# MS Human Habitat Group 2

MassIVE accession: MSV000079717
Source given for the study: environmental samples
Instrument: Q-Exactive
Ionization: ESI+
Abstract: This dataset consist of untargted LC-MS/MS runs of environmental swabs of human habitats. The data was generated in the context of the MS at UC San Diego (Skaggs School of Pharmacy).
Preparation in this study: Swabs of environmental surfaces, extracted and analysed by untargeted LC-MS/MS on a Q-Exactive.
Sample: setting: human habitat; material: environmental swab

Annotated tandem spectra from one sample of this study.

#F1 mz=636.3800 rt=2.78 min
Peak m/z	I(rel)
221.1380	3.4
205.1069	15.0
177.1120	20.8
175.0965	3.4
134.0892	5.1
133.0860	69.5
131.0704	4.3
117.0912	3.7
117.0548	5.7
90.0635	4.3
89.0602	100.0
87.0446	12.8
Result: Ion C27H58NO15+, likely [M+NH4]+ of C27H54O15; structure open.
Structure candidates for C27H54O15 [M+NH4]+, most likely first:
  O=C(O)CCOCCOCCOCCOCCOCCOCCOCCOCCOCCOCCOCCOCCO (0.18)
  COC(=O)COCCOCCOCCOCCOCCOCCOCCOCCOCCOCCOCCOCCO (0.13)
  O=COCCOCCOCCOCCOCCOCCOCCOCCOCCOCCOCCOCCOCCO (in silico) (0.05)
  other (0.64)
Peak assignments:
  m/z 87.0446 C4H7O2+
  m/z 89.0602 C4H9O2+
  m/z 117.0548 C5H9O3+
  m/z 131.0704 C6H11O3+
  m/z 177.1120 C8H17O4+
  m/z 205.1069 C9H17O5+

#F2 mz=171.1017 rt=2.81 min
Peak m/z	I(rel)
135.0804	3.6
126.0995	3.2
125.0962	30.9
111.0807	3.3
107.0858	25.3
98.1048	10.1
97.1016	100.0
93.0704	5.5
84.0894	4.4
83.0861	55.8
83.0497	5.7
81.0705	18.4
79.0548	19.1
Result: Composition C9H15O3+; not identified further.
Peak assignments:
  m/z 79.0548 C6H7+ (C3H8O3 lost)
  m/z 81.0705 C6H9+ (C3H6O3 lost)
  m/z 83.0497 C5H7O+ (C4H8O2 lost)
  m/z 83.0861 C6H11+ (C3H4O3 lost)
  m/z 93.0704 C7H9+ (C2H6O3 lost)
  m/z 97.1016 C7H13+ (C2H2O3 lost)
  m/z 107.0858 C8H11+ (CH2O2 + H2O lost)
  m/z 125.0962 C8H13O+ (CH2O2 lost)

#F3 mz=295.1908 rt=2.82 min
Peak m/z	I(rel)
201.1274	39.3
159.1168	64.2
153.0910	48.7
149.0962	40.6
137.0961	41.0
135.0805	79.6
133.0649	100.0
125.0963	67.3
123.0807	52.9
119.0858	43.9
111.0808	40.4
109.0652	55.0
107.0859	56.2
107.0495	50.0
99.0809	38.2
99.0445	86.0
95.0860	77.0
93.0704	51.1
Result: Ion C17H27O4+, likely [M+H]+ of C17H26O4; structure open.
Peak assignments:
  m/z 93.0704 C7H9+
  m/z 95.0860 C7H11+
  m/z 99.0445 C5H7O2+
  m/z 99.0809 C6H11O+
  m/z 107.0495 C7H7O+
  m/z 107.0859 C8H11+
  m/z 109.0652 C7H9O+
  m/z 111.0808 C7H11O+
  m/z 119.0858 C9H11+
  m/z 123.0807 C8H11O+
  m/z 125.0963 C8H13O+
  m/z 133.0649 C9H9O+
  m/z 135.0805 C9H11O+
  m/z 137.0961 C9H13O+
  m/z 149.0962 C10H13O+
  m/z 153.0910 C9H13O2+
  m/z 159.1168 C12H15+
  m/z 201.1274 C14H17O+ (C3H10O3 lost)

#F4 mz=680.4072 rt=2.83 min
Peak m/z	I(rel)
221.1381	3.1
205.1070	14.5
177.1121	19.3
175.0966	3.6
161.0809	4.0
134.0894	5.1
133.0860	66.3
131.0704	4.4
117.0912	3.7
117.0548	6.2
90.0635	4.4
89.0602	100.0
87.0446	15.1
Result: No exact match. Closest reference: HO-PEG14-OH, OCCOCCOCCOCCOCCOCCOCCOCCOCCOCCOCCOCCOCCOCCO ([M+NH4]+ 652.4114), shifted by +27.9949 (+CO). Formula C29H58O16, [M+NH4]+. The formula is firmer than the structure.
Peak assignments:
  m/z 87.0446 C4H7O2+
  m/z 89.0602 C4H9O2+
  m/z 117.0548 C5H9O3+
  m/z 117.0912 C6H13O2+
  m/z 131.0704 C6H11O3+
  m/z 161.0809 C7H13O4+
  m/z 175.0966 C8H15O4+
  m/z 177.1121 C8H17O4+
  m/z 205.1070 C9H17O5+
  m/z 221.1381 C10H21O5+

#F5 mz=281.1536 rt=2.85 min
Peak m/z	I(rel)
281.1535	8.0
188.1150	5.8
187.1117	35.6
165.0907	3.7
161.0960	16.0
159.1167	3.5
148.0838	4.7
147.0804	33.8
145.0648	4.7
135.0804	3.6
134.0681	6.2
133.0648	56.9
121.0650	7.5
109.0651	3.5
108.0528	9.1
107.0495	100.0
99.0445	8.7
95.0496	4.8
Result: Composition C19H21O2+; not identified further.
Peak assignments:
  m/z 95.0496 C6H7O+
  m/z 99.0445 C5H7O2+
  m/z 107.0495 C7H7O+
  m/z 121.0650 C8H9O+
  m/z 133.0648 C9H9O+
  m/z 145.0648 C10H9O+
  m/z 147.0804 C10H11O+
  m/z 161.0960 C11H13O+
  m/z 187.1117 C13H15O+ (C6H6O lost)
  m/z 281.1535 C19H21O2+ precursor

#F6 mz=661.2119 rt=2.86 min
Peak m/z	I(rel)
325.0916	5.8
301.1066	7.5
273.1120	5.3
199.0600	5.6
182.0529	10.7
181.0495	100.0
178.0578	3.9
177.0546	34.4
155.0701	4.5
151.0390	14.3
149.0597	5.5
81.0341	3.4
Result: Composition C32H37O15+; not identified further.
Peak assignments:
  m/z 149.0597 C9H9O2+
  m/z 151.0390 C8H7O3+
  m/z 155.0701 C8H11O3+
  m/z 177.0546 C10H9O3+
  m/z 181.0495 C9H9O4+
  m/z 199.0600 C9H11O5+
  m/z 273.1120 C16H17O4+
  m/z 301.1066 C17H17O5+
  m/z 325.0916 C15H17O8+

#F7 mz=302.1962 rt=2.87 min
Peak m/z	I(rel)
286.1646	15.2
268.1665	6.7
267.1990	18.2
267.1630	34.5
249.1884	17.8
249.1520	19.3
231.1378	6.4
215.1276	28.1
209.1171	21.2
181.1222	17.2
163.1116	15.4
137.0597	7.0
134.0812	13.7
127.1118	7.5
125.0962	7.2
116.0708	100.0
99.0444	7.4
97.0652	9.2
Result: Composition C15H28NO5+; not identified further.
Peak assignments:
  m/z 97.0652 C6H9O+
  m/z 99.0444 C5H7O2+
  m/z 125.0962 C8H13O+
  m/z 127.1118 C8H15O+
  m/z 137.0597 C8H9O2+
  m/z 163.1116 C11H15O+
  m/z 181.1222 C11H17O2+
  m/z 209.1171 C12H17O3+ (C3H11NO2 lost)
  m/z 215.1276 C11H19O4+ (C4H9NO lost)
  m/z 231.1378 C15H19O2+ (H9NO3 lost)
  m/z 286.1646 C14H24NO5+ (CH4 lost)

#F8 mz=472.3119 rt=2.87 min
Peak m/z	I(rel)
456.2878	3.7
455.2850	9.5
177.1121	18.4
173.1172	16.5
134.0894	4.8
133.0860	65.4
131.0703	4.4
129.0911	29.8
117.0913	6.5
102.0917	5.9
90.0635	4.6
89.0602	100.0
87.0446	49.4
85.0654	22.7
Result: Ion C21H46NO10+, likely [M+NH4]+ of C21H42O10; structure open. Class: Organooxygen compounds.
Structure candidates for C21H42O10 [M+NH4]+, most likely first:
  C=CCOCCOCCOCCOCCOCCOCCOCCOCCOCCO (0.46)
  other (0.54)
Peak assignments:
  m/z 85.0654 C5H9O+
  m/z 87.0446 C4H7O2+
  m/z 89.0602 C4H9O2+
  m/z 117.0913 C6H13O2+
  m/z 129.0911 C7H13O2+
  m/z 131.0703 C6H11O3+
  m/z 173.1172 C9H17O3+
  m/z 177.1121 C8H17O4+
  m/z 455.2850 C21H43O10+ (NH3 lost)

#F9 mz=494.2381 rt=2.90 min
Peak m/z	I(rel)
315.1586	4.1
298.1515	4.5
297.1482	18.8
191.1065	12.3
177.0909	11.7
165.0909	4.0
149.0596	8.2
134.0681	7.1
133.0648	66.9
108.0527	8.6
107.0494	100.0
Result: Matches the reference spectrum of 1,7-bis(4-hydroxyphenyl)-5-[(2R,3R,4S,5S,6R)-3,4,5-trihydroxy-6-(hydroxymethyl)oxan-2-yl]oxyheptan-3-one. Formula C25H32O9, ion [M+NH4]+, structure OC1C(O)C(CO)OC(OC(CCc2ccc(O)cc2)CC(=O)CCc2ccc(O)cc2)C1O. Isomers are not excluded.
Peak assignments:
  m/z 107.0494 C7H7O+
  m/z 133.0648 C9H9O+
  m/z 149.0596 C9H9O2+
  m/z 165.0909 C10H13O2+
  m/z 177.0909 C11H13O2+
  m/z 191.1065 C12H15O2+
  m/z 297.1482 C19H21O3+
  m/z 315.1586 C19H23O4+

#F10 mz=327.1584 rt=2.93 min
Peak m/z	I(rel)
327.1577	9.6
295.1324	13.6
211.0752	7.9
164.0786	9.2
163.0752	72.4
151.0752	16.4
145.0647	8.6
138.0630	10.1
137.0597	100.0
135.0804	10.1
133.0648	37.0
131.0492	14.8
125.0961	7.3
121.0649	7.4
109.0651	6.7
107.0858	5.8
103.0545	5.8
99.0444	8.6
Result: Composition C20H23O4+; not identified further.
Peak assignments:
  m/z 99.0444 C5H7O2+
  m/z 103.0545 C8H7+
  m/z 107.0858 C8H11+
  m/z 109.0651 C7H9O+
  m/z 121.0649 C8H9O+
  m/z 125.0961 C8H13O+
  m/z 131.0492 C9H7O+
  m/z 133.0648 C9H9O+
  m/z 135.0804 C9H11O+
  m/z 137.0597 C8H9O2+
  m/z 145.0647 C10H9O+
  m/z 151.0752 C9H11O2+
  m/z 163.0752 C10H11O2+
  m/z 211.0752 C14H11O2+
  m/z 295.1324 C19H19O3+ (CH4O lost)
  m/z 327.1577 C20H23O4+ precursor

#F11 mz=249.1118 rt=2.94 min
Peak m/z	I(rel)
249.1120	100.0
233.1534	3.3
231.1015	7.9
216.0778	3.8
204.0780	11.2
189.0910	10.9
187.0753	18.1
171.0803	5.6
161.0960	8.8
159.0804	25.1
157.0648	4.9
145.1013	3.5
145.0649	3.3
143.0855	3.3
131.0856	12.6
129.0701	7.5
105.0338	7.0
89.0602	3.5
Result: Composition C14H17O4+; not identified further.
Peak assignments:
  m/z 105.0338 C7H5O+
  m/z 129.0701 C10H9+
  m/z 131.0856 C10H11+
  m/z 143.0855 C11H11+
  m/z 145.0649 C10H9O+
  m/z 145.1013 C11H13+
  m/z 157.0648 C11H9O+ (C3H8O3 lost)
  m/z 159.0804 C11H11O+ (C3H6O3 lost)
  m/z 161.0960 C11H13O+ (C3H4O3 lost)
  m/z 171.0803 C12H11O+ (C2H6O3 lost)
  m/z 187.0753 C12H11O2+ (C2H6O2 lost)
  m/z 189.0910 C12H13O2+ (C2H4O2 lost)
  m/z 204.0780 C12H12O3+•
  m/z 216.0778 C13H12O3+•
  m/z 231.1015 C14H15O3+ (H2O lost)
  m/z 249.1120 C14H17O4+ precursor

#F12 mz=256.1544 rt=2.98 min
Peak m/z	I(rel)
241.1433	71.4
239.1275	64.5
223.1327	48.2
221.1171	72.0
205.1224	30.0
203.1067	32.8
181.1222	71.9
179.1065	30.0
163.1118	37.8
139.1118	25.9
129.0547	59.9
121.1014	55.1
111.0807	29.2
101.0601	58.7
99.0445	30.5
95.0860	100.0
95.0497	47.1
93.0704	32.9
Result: Ion C13H22NO4+, likely [M+NH4]+ of C13H18O4; structure open.
Peak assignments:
  m/z 93.0704 C7H9+
  m/z 95.0497 C6H7O+
  m/z 95.0860 C7H11+
  m/z 99.0445 C5H7O2+
  m/z 101.0601 C5H9O2+
  m/z 111.0807 C7H11O+
  m/z 121.1014 C9H13+
  m/z 129.0547 C6H9O3+
  m/z 139.1118 C9H15O+
  m/z 163.1118 C11H15O+ (C2H7NO3 lost)
  m/z 179.1065 C11H15O2+ (C2H7NO2 lost)
  m/z 181.1222 C11H17O2+ (C2H5NO2 lost)
  m/z 203.1067 C13H15O2+ (2 H2O + NH3 lost)
  m/z 221.1171 C13H17O3+ (H2O + NH3 lost)
  m/z 239.1275 C13H19O4+ (NH3 lost)

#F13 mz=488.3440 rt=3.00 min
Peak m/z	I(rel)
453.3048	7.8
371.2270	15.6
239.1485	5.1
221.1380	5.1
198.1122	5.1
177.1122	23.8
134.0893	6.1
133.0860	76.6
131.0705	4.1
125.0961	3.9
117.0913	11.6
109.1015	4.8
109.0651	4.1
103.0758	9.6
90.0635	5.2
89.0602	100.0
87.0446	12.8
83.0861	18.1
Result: Ion C22H50NO10+, likely [M+NH4]+ of C22H46O10; structure open.
Structure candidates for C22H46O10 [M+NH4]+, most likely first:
  CCCCC(O)COCCOCCOCCOCCOCCOCCOCCOCCO (0.17)
  CC(C)CC(O)COCCOCCOCCOCCOCCOCCOCCOCCO (0.04)
  CCC(C)C(O)COCCOCCOCCOCCOCCOCCOCCOCCO (0.04)
  CCCCOCCOCCOCCOCCOCCOCCOCCOCCOCCO (0.04)
  other (0.71)
Peak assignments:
  m/z 83.0861 C6H11+
  m/z 87.0446 C4H7O2+
  m/z 89.0602 C4H9O2+
  m/z 103.0758 C5H11O2+
  m/z 109.0651 C7H9O+
  m/z 109.1015 C8H13+
  m/z 117.0913 C6H13O2+
  m/z 131.0705 C6H11O3+
  m/z 177.1122 C8H17O4+
  m/z 198.1122 C10H16NO3+
  m/z 221.1380 C10H21O5+
  m/z 239.1485 C10H23O6+
  m/z 371.2270 C16H35O9+
  m/z 453.3048 C22H45O9+ (H2O + NH3 lost)

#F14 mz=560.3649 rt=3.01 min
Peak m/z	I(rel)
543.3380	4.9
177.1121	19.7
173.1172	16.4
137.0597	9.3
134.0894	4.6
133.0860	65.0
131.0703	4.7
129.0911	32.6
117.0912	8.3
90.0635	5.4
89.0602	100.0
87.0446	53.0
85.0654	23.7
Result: Ion C25H54NO12+, likely [M+NH4]+ of C25H50O12; structure open.
Structure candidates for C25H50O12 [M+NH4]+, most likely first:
  C=CCOCCOCCOCCOCCOCCOCCOCCOCCOCCOCCOCCO (0.44)
  CC(C)(C)OC(=O)CCOCCOCCOCCOCCOCCOCCOCCOCCOCCO (0.05)
  C=C(C)OCCOCCOCCOCCOCCOCCOCCOCCOCCOCCOCCO (in silico) (0.03)
  other (0.48)
Peak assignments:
  m/z 85.0654 C5H9O+
  m/z 87.0446 C4H7O2+
  m/z 89.0602 C4H9O2+
  m/z 117.0912 C6H13O2+
  m/z 129.0911 C7H13O2+
  m/z 131.0703 C6H11O3+
  m/z 137.0597 C8H9O2+
  m/z 173.1172 C9H17O3+
  m/z 177.1121 C8H17O4+
  m/z 543.3380 C25H51O12+ (NH3 lost)

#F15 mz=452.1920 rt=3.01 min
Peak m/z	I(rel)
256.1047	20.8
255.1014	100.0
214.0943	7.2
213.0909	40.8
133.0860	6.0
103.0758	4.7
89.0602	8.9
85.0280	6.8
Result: Formula C22H26O9 ([M+NH4]+), rings plus double bonds: 10. No structure assigned.
Peak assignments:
  m/z 85.0280 C4H5O2+
  m/z 89.0602 C4H9O2+
  m/z 103.0758 C5H11O2+
  m/z 213.0909 C14H13O2+
  m/z 255.1014 C16H15O3+

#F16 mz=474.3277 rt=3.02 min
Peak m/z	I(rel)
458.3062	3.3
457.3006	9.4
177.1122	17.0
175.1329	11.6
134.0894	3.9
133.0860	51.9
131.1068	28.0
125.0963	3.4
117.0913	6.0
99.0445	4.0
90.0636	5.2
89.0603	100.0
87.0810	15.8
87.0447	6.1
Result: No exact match. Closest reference: undecaethylene glycol, OCCOCCOCCOCCOCCOCCOCCOCCOCCOCCOCCO ([M+NH4]+ 520.3328), shifted by -46.0055 (-CH2O2). Likely C21H44O10, observed as [M+NH4]+. The formula is firmer than the structure.
Peak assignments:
  m/z 87.0447 C4H7O2+
  m/z 87.0810 C5H11O+
  m/z 89.0603 C4H9O2+
  m/z 131.1068 C7H15O2+
  m/z 175.1329 C9H19O3+
  m/z 177.1122 C8H17O4+
  m/z 457.3006 C21H45O10+ (NH3 lost)

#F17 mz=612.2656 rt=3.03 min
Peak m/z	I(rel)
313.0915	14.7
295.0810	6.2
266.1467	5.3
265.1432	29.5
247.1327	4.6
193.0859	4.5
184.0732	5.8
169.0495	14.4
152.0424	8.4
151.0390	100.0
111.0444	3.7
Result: Ion C29H42NO13+, likely [M+NH4]+ of C29H38O13; structure open.
Structure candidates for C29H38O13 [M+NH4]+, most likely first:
  COc1cc(C(=O)OCC2OC(OC3CC4(C)COC(C)(C3)C4(O)C=CC(C)=CC(=O)O)C(O)C(O)C2O)ccc1O (0.44)
  other (0.56)
Peak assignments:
  m/z 151.0390 C8H7O3+
  m/z 169.0495 C8H9O4+
  m/z 193.0859 C11H13O3+
  m/z 247.1327 C15H19O3+
  m/z 265.1432 C15H21O4+
  m/z 295.0810 C14H15O7+
  m/z 313.0915 C14H17O8+

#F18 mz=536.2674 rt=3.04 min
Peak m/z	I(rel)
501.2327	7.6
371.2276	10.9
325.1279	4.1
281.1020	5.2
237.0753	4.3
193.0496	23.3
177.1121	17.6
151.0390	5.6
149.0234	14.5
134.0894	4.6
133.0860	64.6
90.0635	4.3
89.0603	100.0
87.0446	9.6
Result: Ion C24H42NO12+, likely [M+NH4]+ of C24H38O12; structure open.
Structure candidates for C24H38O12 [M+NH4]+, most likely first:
  O=C(O)c1ccccc1C(=O)OCCOCCOCCOCCOCCOCCOCCOCCO (in silico) (0.16)
  O=C(OCCOCCOCCOCCO)c1ccccc1C(=O)OCCOCCOCCOCCO (0.03)
  other (0.81)
Peak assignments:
  m/z 87.0446 C4H7O2+
  m/z 89.0603 C4H9O2+
  m/z 149.0234 C8H5O3+
  m/z 151.0390 C8H7O3+
  m/z 177.1121 C8H17O4+
  m/z 193.0496 C10H9O4+
  m/z 237.0753 C12H13O5+
  m/z 281.1020 C14H17O6+
  m/z 371.2276 C16H35O9+
  m/z 501.2327 C24H37O11+ (H2O + NH3 lost)

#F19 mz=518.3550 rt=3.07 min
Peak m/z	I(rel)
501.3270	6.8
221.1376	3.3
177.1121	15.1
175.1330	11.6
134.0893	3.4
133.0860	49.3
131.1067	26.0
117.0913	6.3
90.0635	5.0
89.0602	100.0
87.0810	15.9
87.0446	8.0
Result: Level 3: related to the [M+NH4]+ ion of dodecaethylene glycol, OCCOCCOCCOCCOCCOCCOCCOCCOCCOCCOCCOCCO, with -CH2O2 (-46.0055 Da). Formula C23H48O11, [M+NH4]+. The scaffold is a hypothesis.
Peak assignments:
  m/z 87.0446 C4H7O2+
  m/z 87.0810 C5H11O+
  m/z 89.0602 C4H9O2+
  m/z 117.0913 C6H13O2+
  m/z 131.1067 C7H15O2+
  m/z 175.1330 C9H19O3+
  m/z 177.1121 C8H17O4+
  m/z 221.1376 C10H21O5+
  m/z 501.3270 C23H49O11+ (NH3 lost)

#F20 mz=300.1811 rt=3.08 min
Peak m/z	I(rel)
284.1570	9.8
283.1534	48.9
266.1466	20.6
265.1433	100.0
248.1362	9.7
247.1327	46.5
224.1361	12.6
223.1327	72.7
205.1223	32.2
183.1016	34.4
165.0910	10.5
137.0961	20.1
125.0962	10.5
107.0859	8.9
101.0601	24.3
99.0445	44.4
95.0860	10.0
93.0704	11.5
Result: Ion C15H26NO5+, likely [M+NH4]+ of C15H22O5; structure open.
Peak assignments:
  m/z 93.0704 C7H9+
  m/z 95.0860 C7H11+
  m/z 99.0445 C5H7O2+
  m/z 101.0601 C5H9O2+
  m/z 107.0859 C8H11+
  m/z 125.0962 C8H13O+
  m/z 137.0961 C9H13O+
  m/z 165.0910 C10H13O2+
  m/z 183.1016 C10H15O3+
  m/z 205.1223 C13H17O2+ (C2H9NO3 lost)
  m/z 223.1327 C13H19O3+ (C2H7NO2 lost)
  m/z 247.1327 C15H19O3+ (2 H2O + NH3 lost)
  m/z 265.1433 C15H21O4+ (H2O + NH3 lost)
  m/z 283.1534 C15H23O5+ (NH3 lost)

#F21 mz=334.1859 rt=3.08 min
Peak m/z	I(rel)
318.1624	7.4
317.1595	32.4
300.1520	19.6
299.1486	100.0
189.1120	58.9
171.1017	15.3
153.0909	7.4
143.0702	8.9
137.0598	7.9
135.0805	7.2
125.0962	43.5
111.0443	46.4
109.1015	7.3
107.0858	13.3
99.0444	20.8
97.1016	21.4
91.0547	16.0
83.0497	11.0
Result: Ion C15H28NO7+, likely [M+NH4]+ of C15H24O7; structure open.
Structure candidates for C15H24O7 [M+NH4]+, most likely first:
  O=C(O)CCCCCCCC(=O)OC1COC2C(O)COC12 (in silico) (0.13)
  other (0.87)
Peak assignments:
  m/z 83.0497 C5H7O+
  m/z 91.0547 C7H7+
  m/z 97.1016 C7H13+
  m/z 99.0444 C5H7O2+
  m/z 107.0858 C8H11+
  m/z 109.1015 C8H13+
  m/z 111.0443 C6H7O2+
  m/z 125.0962 C8H13O+
  m/z 135.0805 C9H11O+
  m/z 137.0598 C8H9O2+
  m/z 143.0702 C7H11O3+
  m/z 153.0909 C9H13O2+
  m/z 171.1017 C9H15O3+
  m/z 189.1120 C9H17O4+
  m/z 299.1486 C15H23O6+ (H2O + NH3 lost)
  m/z 317.1595 C15H25O7+ (NH3 lost)

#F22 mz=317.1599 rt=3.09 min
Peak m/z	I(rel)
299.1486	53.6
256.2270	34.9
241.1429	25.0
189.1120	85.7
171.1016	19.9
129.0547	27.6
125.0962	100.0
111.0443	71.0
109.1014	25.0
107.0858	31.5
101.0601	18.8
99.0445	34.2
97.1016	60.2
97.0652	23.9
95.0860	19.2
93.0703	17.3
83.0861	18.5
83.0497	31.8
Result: Composition C15H25O7+; not identified further. Possibly an in-source product of F21.
Peak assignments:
  m/z 83.0497 C5H7O+
  m/z 83.0861 C6H11+
  m/z 93.0703 C7H9+
  m/z 95.0860 C7H11+
  m/z 97.0652 C6H9O+
  m/z 97.1016 C7H13+
  m/z 99.0445 C5H7O2+
  m/z 101.0601 C5H9O2+
  m/z 107.0858 C8H11+
  m/z 109.1014 C8H13+
  m/z 111.0443 C6H7O2+
  m/z 125.0962 C8H13O+
  m/z 129.0547 C6H9O3+
  m/z 171.1016 C9H15O3+
  m/z 189.1120 C9H17O4+
  m/z 241.1429 C13H21O4+ (C2H4O3 lost)
  m/z 299.1486 C15H23O6+ (H2O lost)

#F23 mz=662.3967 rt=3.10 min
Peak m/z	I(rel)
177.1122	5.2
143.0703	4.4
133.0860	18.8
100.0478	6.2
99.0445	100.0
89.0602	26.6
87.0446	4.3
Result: Ion C29H60NO15+, likely [M+NH4]+ of C29H56O15; structure open. Class: Carboxylic acids and derivatives.
Structure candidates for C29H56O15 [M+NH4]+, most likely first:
  C=CC(=O)OCCOCCOCCOCCOCCOCCOCCOCCOCCOCCOCCOCCOCCO (0.36)
  other (0.64)
Peak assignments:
  m/z 87.0446 C4H7O2+
  m/z 89.0602 C4H9O2+
  m/z 99.0445 C5H7O2+
  m/z 143.0703 C7H11O3+
  m/z 177.1122 C8H17O4+

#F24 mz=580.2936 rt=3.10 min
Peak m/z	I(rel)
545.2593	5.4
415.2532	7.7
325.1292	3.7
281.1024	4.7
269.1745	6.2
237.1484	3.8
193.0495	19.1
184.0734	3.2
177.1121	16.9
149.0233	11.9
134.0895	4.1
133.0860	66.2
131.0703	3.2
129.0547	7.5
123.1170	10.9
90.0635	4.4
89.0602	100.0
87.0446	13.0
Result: Ion C26H46NO13+, likely [M+NH4]+ of C26H42O13; structure open. Class: Benzene and substituted derivatives.
Structure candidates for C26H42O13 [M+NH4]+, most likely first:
  O=C(O)c1ccccc1C(=O)OCCOCCOCCOCCOCCOCCOCCOCCOCCO (in silico) (0.16)
  other (0.84)
Peak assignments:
  m/z 87.0446 C4H7O2+
  m/z 89.0602 C4H9O2+
  m/z 123.1170 C9H15+
  m/z 129.0547 C6H9O3+
  m/z 149.0233 C8H5O3+
  m/z 177.1121 C8H17O4+
  m/z 193.0495 C10H9O4+
  m/z 269.1745 C15H25O4+
  m/z 281.1024 C14H17O6+
  m/z 415.2532 C18H39O10+
  m/z 545.2593 C26H41O12+ (H2O + NH3 lost)

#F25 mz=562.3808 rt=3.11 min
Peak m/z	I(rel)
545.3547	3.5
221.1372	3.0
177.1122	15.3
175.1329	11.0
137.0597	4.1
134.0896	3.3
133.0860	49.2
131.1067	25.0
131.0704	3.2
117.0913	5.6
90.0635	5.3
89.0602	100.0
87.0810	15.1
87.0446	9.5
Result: Ion C25H56NO12+, likely [M+NH4]+ of C25H52O12; structure open.
Structure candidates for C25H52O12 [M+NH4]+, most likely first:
  CCCOCCOCCOCCOCCOCCOCCOCCOCCOCCOCCOCCO (0.43)
  CC(C)OCCOCCOCCOCCOCCOCCOCCOCCOCCOCCOCCO (0.24)
  other (0.33)
Peak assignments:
  m/z 87.0446 C4H7O2+
  m/z 87.0810 C5H11O+
  m/z 89.0602 C4H9O2+
  m/z 117.0913 C6H13O2+
  m/z 131.1067 C7H15O2+
  m/z 137.0597 C8H9O2+
  m/z 175.1329 C9H19O3+
  m/z 177.1122 C8H17O4+

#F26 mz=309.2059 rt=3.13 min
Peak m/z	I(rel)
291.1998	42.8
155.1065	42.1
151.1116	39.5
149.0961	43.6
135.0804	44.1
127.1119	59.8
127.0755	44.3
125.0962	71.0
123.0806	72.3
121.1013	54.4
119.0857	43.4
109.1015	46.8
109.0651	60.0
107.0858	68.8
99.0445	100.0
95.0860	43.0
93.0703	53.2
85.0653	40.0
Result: Composition C18H29O4+; not identified further.
Peak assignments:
  m/z 85.0653 C5H9O+
  m/z 93.0703 C7H9+
  m/z 95.0860 C7H11+
  m/z 99.0445 C5H7O2+
  m/z 107.0858 C8H11+
  m/z 109.0651 C7H9O+
  m/z 109.1015 C8H13+
  m/z 119.0857 C9H11+
  m/z 121.1013 C9H13+
  m/z 123.0806 C8H11O+
  m/z 125.0962 C8H13O+
  m/z 127.0755 C7H11O2+
  m/z 127.1119 C8H15O+
  m/z 135.0804 C9H11O+
  m/z 149.0961 C10H13O+
  m/z 151.1116 C10H15O+
  m/z 155.1065 C9H15O2+

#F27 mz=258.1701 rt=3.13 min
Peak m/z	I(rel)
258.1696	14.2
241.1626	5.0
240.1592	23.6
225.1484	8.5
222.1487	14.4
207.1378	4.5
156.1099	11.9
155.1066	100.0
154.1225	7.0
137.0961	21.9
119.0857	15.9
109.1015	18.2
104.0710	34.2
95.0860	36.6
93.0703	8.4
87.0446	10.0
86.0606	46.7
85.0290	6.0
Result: Ion C13H24NO4+, likely [M+H]+ of C13H23NO4; structure open.
Peak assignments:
  m/z 85.0290 C4H5O2+
  m/z 86.0606 C4H8NO+
  m/z 87.0446 C4H7O2+
  m/z 93.0703 C7H9+
  m/z 95.0860 C7H11+
  m/z 104.0710 C4H10NO2+
  m/z 109.1015 C8H13+
  m/z 119.0857 C9H11+
  m/z 137.0961 C9H13O+
  m/z 154.1225 C9H16NO+
  m/z 155.1066 C9H15O2+
  m/z 222.1487 C13H20NO2+ (2 H2O lost)
  m/z 240.1592 C13H22NO3+ (H2O lost)
  m/z 258.1696 C13H24NO4+ precursor

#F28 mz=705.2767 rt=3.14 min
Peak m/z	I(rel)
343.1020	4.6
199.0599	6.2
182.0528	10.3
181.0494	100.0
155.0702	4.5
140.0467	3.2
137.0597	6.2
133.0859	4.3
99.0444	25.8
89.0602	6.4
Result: Composition C35H45O15+; not identified further.
Peak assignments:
  m/z 89.0602 C4H9O2+
  m/z 99.0444 C5H7O2+
  m/z 137.0597 C8H9O2+
  m/z 155.0702 C8H11O3+
  m/z 181.0494 C9H9O4+
  m/z 199.0599 C9H11O5+
  m/z 343.1020 C15H19O9+

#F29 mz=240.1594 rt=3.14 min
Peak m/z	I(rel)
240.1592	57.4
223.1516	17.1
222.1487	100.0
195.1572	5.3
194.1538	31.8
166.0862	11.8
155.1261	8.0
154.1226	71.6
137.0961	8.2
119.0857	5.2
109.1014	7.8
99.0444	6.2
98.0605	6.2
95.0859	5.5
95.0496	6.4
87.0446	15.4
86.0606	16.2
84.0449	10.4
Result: Composition C13H22NO3+; not identified further.
Peak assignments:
  m/z 84.0449 C4H6NO+
  m/z 86.0606 C4H8NO+
  m/z 87.0446 C4H7O2+
  m/z 95.0496 C6H7O+
  m/z 95.0859 C7H11+
  m/z 98.0605 C5H8NO+
  m/z 99.0444 C5H7O2+
  m/z 109.1014 C8H13+
  m/z 119.0857 C9H11+
  m/z 137.0961 C9H13O+
  m/z 154.1226 C9H16NO+ (C4H6O2 lost)
  m/z 166.0862 C9H12NO2+ (C4H10O lost)
  m/z 194.1538 C12H20NO+ (CH2O2 lost)
  m/z 222.1487 C13H20NO2+ (H2O lost)
  m/z 240.1592 C13H22NO3+ precursor
